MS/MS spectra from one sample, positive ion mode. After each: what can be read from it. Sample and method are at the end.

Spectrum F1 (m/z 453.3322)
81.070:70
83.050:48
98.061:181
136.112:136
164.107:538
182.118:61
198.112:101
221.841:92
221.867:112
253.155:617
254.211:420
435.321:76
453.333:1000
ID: The ion is C25H45N2O5+. Confidence 0.96. Retention time: 4.4 min.
Assigned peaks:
  81.070: C6H9+
  83.050: C5H7O+
  98.061: C5H8NO+
  136.112: C9H14N+
  164.107: C10H14NO+
  182.118: C10H16NO2+
  198.112: C10H16NO3+
  253.155: C13H21N2O3+
  254.211: C15H28NO2+
  453.333: precursor

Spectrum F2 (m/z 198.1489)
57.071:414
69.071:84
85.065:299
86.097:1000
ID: The ion is C11H20NO2+. Class: Carboxylic acids and derivatives. Confidence 1.00. Retention time: 4.4 min.
Assigned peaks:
  57.071: C4H9+
  69.071: C5H9+
  85.065: C5H9O+
  86.097: C5H12N+

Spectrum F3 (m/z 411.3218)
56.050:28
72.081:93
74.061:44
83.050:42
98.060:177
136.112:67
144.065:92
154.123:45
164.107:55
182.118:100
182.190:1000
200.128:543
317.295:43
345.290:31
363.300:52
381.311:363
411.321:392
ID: The ion is C23H43N2O4+. Confidence 0.97. Retention time: 4.5 min.
Assigned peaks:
  72.081: C4H10N+
  74.061: C3H8NO+
  83.050: C5H7O+
  98.060: C5H8NO+
  136.112: C9H14N+
  144.065: C6H10NO3+
  154.123: C9H16NO+
  164.107: C10H14NO+
  182.118: C10H16NO2+
  182.190: C12H24N+
  200.128: C10H18NO3+
  317.295: C21H37N2+ loss of C2H6O4
  381.311: C22H41N2O3+ loss of CH2O
  411.321: precursor

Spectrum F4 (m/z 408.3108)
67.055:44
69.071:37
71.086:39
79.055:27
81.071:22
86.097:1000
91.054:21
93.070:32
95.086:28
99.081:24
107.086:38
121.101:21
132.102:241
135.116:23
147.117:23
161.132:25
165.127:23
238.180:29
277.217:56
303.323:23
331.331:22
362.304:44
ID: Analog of FA 16:2 amide of leucine; mass difference +42.0106, +C2H2O. That gives C24H41NO4 ([M+H]+). The scaffold is a hypothesis. Retention time: 4.5 min.
Assigned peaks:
  67.055: C5H7+
  69.071: C5H9+
  71.086: C5H11+
  79.055: C6H7+
  81.071: C6H9+
  86.097: C5H12N+
  91.054: C7H7+
  93.070: C7H9+
  95.086: C7H11+
  99.081: C6H11O+
  107.086: C8H11+
  121.101: C9H13+
  132.102: C6H14NO2+
  135.116: C10H15+
  147.117: C11H15+
  161.132: C12H17+
  277.217: C18H29O2+

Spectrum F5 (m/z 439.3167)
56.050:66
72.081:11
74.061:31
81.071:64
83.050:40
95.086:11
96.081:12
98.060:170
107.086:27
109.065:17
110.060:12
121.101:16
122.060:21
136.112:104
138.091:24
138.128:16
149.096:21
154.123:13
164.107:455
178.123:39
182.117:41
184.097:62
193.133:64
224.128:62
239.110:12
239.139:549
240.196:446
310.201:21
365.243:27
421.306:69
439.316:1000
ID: The ion is C24H43N2O5+. Confidence 0.99. Retention time: 4.5 min.
Assigned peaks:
  56.050: C3H6N+
  74.061: C3H8NO+
  81.071: C6H9+
  83.050: C5H7O+
  98.060: C5H8NO+
  107.086: C8H11+
  136.112: C9H14N+
  138.091: C8H12NO+
  164.107: C10H14NO+
  178.123: C11H16NO+
  182.117: C10H16NO2+
  184.097: C9H14NO3+
  193.133: C11H17N2O+
  224.128: C12H18NO3+
  239.139: C12H19N2O3+
  240.196: C14H26NO2+
  421.306: C24H41N2O4+ loss of H2O
  439.316: precursor

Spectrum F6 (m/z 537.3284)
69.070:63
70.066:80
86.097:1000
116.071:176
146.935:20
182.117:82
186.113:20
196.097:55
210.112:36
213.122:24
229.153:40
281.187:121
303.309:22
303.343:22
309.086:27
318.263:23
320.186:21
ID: The ion is C27H45N4O7+. Class: Carboxylic acids and derivatives. Confidence 0.98. Retention time: 4.5 min.
Assigned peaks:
  69.070: C5H9+
  70.066: C4H8N+
  86.097: C5H12N+
  116.071: C5H10NO2+
  182.117: C10H16NO2+
  196.097: C10H14NO3+
  281.187: C15H25N2O3+

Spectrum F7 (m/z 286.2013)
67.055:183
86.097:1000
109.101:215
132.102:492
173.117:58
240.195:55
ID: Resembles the [M+H]+ spectrum of 3-hydroxydecanoyl leucine (CCCCCCCC(O)CC(=O)NC(CC(C)C)C(=O)O, m/z 302.2326); the precursor differs by -CH4. Formula C15H27NO4, [M+H]+. The link is tentative. Retention time: 4.5 min.
Assigned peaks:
  67.055: C5H7+
  86.097: C5H12N+
  109.101: C8H13+
  132.102: C6H14NO2+

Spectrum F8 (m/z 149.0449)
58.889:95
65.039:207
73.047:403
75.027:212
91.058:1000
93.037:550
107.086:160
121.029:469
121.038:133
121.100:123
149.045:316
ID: No annotation. Retention time: 4.5 min.

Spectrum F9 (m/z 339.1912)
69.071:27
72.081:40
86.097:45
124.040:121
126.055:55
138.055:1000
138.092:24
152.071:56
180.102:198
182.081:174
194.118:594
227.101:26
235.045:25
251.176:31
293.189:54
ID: C17H27N2O5+; most likely C17H26N2O5 as [M+H]+. No structure assigned. Class: Carboxylic acids and derivatives. Confidence 0.98. Retention time: 4.5 min.
Assigned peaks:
  86.097: C5H12N+
  124.040: C6H6NO2+
  126.055: C6H8NO2+
  138.055: C7H8NO2+
  152.071: C8H10NO2+
  180.102: C10H14NO2+
  182.081: C9H12NO3+
  194.118: C11H16NO2+

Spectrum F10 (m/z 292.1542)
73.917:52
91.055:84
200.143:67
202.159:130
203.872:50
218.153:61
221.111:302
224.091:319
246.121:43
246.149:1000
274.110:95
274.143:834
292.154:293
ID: C16H22NO4+; most likely C16H21NO4 as [M+H]+. No structure assigned. Class: Carboxylic acids and derivatives. Confidence 0.94. Retention time: 4.5 min.
Assigned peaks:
  91.055: C7H7+
  200.143: C14H18N+ loss of C2H4O4
  202.159: C14H20N+ loss of C2H2O4
  224.091: C11H14NO4+ loss of C5H8
  246.149: C15H20NO2+ loss of CH2O2
  292.154: precursor

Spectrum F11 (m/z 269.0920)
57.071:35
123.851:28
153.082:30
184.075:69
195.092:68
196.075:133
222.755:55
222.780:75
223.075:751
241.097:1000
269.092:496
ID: C15H13N2O3+; most likely C15H12N2O3 as [M+H]+. No structure assigned. Confidence 0.93. Retention time: 4.5 min.
Chance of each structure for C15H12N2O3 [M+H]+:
  CCC(=O)c1nc(C(=O)O)cc2c1[nH]c1ccccc12 (in silico), p=0.14
  1-acetyl-4-methyl-9H-pyrido[3,4-b]indole-3-carboxylic acid, CC(=O)c1nc(C(=O)O)c(C)c2c1[nH]c1ccccc12, p=0.11
  CC(=O)c1nc(C(=O)O)cc2c3ccccc3n(C)c12 (in silico), p=0.05
  other, p=0.70
Assigned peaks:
  184.075: C12H10NO+ loss of C3H3NO2
  195.092: C13H11N2+ loss of C2H2O3
  241.097: C14H13N2O2+ loss of CO
  269.092: precursor

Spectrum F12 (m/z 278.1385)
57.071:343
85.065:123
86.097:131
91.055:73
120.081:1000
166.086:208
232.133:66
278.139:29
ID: C15H20NO4+; most likely C15H19NO4 as [M+H]+. No structure assigned. Class: Carboxylic acids and derivatives. Confidence 0.99. Retention time: 4.6 min.
Chance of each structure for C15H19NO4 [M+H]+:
  CC(C)CC(=O)C(=O)NC(Cc1ccccc1)C(=O)O (in silico), p=0.15
  CCC(C)C(=O)C(=O)NC(Cc1ccccc1)C(=O)O (in silico), p=0.03
  other, p=0.82
Assigned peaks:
  57.071: C4H9+
  85.065: C5H9O+
  86.097: C5H12N+
  91.055: C7H7+
  120.081: C8H10N+
  166.086: C9H12NO2+
  232.133: C14H18NO2+ loss of CH2O2
  278.139: precursor

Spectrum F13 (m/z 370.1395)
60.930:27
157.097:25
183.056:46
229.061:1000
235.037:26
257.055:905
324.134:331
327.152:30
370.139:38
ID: C19H20N3O5+; most likely C19H19N3O5 as [M+H]+. No structure assigned. Class: Carboxylic acids and derivatives. Confidence 0.97. Retention time: 4.6 min.
Assigned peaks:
  183.056: C11H7N2O+
  229.061: C12H9N2O3+
  257.055: C13H9N2O4+
  370.139: precursor

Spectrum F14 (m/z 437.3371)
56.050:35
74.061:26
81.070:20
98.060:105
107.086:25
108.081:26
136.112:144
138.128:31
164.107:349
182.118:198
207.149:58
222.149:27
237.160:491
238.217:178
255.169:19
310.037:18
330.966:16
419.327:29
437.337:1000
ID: C25H45N2O4+; most likely C25H44N2O4 as [M+H]+. No structure assigned. Confidence 0.71. Retention time: 4.6 min.
Assigned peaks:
  56.050: C3H6N+
  74.061: C3H8NO+
  81.070: C6H9+
  98.060: C5H8NO+
  107.086: C8H11+
  108.081: C7H10N+
  136.112: C9H14N+
  138.128: C9H16N+
  164.107: C10H14NO+
  182.118: C10H16NO2+
  207.149: C12H19N2O+
  222.149: C13H20NO2+
  237.160: C13H21N2O2+
  238.217: C15H28NO+
  419.327: C25H43N2O3+ loss of H2O
  437.337: precursor

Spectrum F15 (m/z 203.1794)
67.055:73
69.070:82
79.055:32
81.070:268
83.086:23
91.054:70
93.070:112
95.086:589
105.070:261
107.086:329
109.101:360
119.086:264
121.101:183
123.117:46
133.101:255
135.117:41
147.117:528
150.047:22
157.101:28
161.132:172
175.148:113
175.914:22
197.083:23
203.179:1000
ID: The ion is C15H23+. Confidence 1.00. Retention time: 4.6 min.
Assigned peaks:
  67.055: C5H7+
  69.070: C5H9+
  79.055: C6H7+
  81.070: C6H9+
  91.054: C7H7+
  93.070: C7H9+
  95.086: C7H11+
  105.070: C8H9+ loss of C7H14
  107.086: C8H11+ loss of C7H12
  109.101: C8H13+ loss of C7H10
  119.086: C9H11+ loss of C6H12
  121.101: C9H13+ loss of C6H10
  123.117: C9H15+ loss of C6H8
  133.101: C10H13+ loss of C5H10
  135.117: C10H15+ loss of C5H8
  147.117: C11H15+ loss of C4H8
  161.132: C12H17+ loss of C3H6
  175.148: C13H19+ loss of C2H4
  203.179: precursor

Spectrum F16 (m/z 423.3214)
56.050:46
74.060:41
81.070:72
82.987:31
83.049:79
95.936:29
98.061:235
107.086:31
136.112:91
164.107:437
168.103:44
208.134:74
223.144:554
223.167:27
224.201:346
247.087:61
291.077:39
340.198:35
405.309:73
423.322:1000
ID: The ion is C24H43N2O4+. Confidence 0.97. Retention time: 4.6 min.
Assigned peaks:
  56.050: C3H6N+
  74.060: C3H8NO+
  81.070: C6H9+
  83.049: C5H7O+
  98.061: C5H8NO+
  107.086: C8H11+
  136.112: C9H14N+
  164.107: C10H14NO+
  168.103: C9H14NO2+
  208.134: C12H18NO2+
  223.144: C12H19N2O2+
  224.201: C14H26NO+
  423.322: precursor

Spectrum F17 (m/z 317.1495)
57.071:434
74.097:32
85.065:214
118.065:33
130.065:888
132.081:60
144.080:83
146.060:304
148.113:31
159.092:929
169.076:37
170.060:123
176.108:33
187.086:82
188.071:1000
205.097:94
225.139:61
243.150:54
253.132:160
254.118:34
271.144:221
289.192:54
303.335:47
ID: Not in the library, but it fragments like a known compound (CCC(=O)NC(Cc1c[nH]c2ccccc12)C(=O)O) offset by +56.0262 = +C3H4O. That gives C17H20N2O4 ([M+H]+). The link is tentative. Retention time: 4.6 min.
Assigned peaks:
  118.065: C8H8N+
  130.065: C9H8N+
  132.081: C9H10N+
  144.080: C10H10N+
  146.060: C9H8NO+
  159.092: C10H11N2+
  169.076: C11H9N2+
  170.060: C11H8NO+
  187.086: C11H11N2O+
  188.071: C11H10NO2+
  205.097: C11H13N2O2+
  254.118: C16H16NO2+ loss of CH5NO2
  271.144: C16H19N2O2+ loss of CH2O2

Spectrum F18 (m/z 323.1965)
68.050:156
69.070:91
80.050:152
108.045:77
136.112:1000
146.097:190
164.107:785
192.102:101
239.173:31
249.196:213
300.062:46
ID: C17H27N2O4+; most likely C17H26N2O4 as [M+H]+. No structure assigned. Class: Carboxylic acids and derivatives. Confidence 0.87. Retention time: 4.6 min.
Assigned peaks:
  68.050: C4H6N+
  69.070: C5H9+
  80.050: C5H6N+
  108.045: C6H6NO+
  136.112: C9H14N+
  146.097: C10H12N+
  164.107: C10H14NO+
  192.102: C11H14NO2+
  249.196: C15H25N2O+ loss of C2H2O3

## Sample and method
Organisms in the study include: Botrytis cinerea, Bacillus subtilis
Mass spectrometer: Q Exactive HF
Preparation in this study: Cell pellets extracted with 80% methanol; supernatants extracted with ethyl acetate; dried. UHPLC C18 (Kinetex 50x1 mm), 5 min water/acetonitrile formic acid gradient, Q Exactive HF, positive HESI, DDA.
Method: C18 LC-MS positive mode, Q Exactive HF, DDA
Dataset: Botrytis-Bacillus - Interaction
Tags: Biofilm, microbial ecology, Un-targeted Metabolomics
